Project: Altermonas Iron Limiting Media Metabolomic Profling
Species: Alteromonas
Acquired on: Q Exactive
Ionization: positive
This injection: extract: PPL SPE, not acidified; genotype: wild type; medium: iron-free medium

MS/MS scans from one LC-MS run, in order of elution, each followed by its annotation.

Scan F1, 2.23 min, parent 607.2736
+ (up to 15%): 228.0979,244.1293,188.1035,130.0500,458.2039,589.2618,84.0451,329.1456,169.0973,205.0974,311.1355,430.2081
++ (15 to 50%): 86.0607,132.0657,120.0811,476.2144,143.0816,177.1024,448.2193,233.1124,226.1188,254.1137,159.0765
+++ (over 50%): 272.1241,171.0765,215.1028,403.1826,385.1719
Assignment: Fragment formulas: 403.1826 C16H27N4O8+, 272.1241 C11H18N3O5+, 215.1028 C9H15N2O4+, 171.0765 C7H11N2O3+. C27H39N6O10+; most likely C27H38N6O10 as [M+H]+. No structure assigned.
Candidates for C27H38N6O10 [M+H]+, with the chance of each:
- CC(O)C(NC(=O)CNC(=O)C1CC(O)CN1C(=O)C(Cc1ccccc1)NC(=O)CN)C(=O)N1CC(O)CC1C(=O)O (in silico), p=0.18
- none of these, p=0.82

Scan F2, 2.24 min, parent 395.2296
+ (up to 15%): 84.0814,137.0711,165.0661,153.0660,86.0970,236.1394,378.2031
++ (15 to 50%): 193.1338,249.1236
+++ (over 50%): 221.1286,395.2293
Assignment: Fragment formulas: 221.1286 C12H17N2O2+, 193.1338 C11H17N2O+. C19H31N4O5+ fits the precursor and fragments; [M+H]+ of C19H30N4O5. Structure not assigned.

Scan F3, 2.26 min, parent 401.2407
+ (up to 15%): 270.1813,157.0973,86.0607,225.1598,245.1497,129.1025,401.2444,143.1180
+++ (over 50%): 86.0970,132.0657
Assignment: Assigned ions: 270.1813 C13H24N3O3+, 132.0657 C5H10NO3+, 86.0970 C5H12N+. C18H33N4O6+; most likely C18H32N4O6 as [M+H]+. No structure assigned.

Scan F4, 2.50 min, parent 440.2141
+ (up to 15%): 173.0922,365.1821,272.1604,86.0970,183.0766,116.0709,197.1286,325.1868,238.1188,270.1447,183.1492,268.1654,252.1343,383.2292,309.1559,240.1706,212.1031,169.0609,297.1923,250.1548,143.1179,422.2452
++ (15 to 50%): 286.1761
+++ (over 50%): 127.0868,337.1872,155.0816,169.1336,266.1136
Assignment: Assigned ions: 337.1872 C16H25N4O4+, 127.0868 C6H11N2O+. C19H30N5O7+; most likely C19H29N5O7 as [M+H]+. No structure assigned.
Candidates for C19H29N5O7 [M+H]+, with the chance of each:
- CC(C)C(NC(=O)C1CCCN1C(=O)CNC(=O)C1CCC(=O)N1)C(=O)NCC(=O)O (in silico), p=0.22
- none of these, p=0.78

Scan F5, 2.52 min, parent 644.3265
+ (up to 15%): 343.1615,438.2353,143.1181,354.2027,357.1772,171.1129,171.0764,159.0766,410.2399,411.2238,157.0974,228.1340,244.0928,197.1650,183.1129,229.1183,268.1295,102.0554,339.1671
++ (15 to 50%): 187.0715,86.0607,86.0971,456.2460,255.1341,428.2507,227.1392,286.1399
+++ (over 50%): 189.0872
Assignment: Fragments: 189.0872 C7H13N2O4+, 187.0715 C7H11N2O4+, 86.0971 C5H12N+, 86.0607 C4H8NO+. C27H46N7O11+; most likely C27H45N7O11 as [M+H]+. No structure assigned.
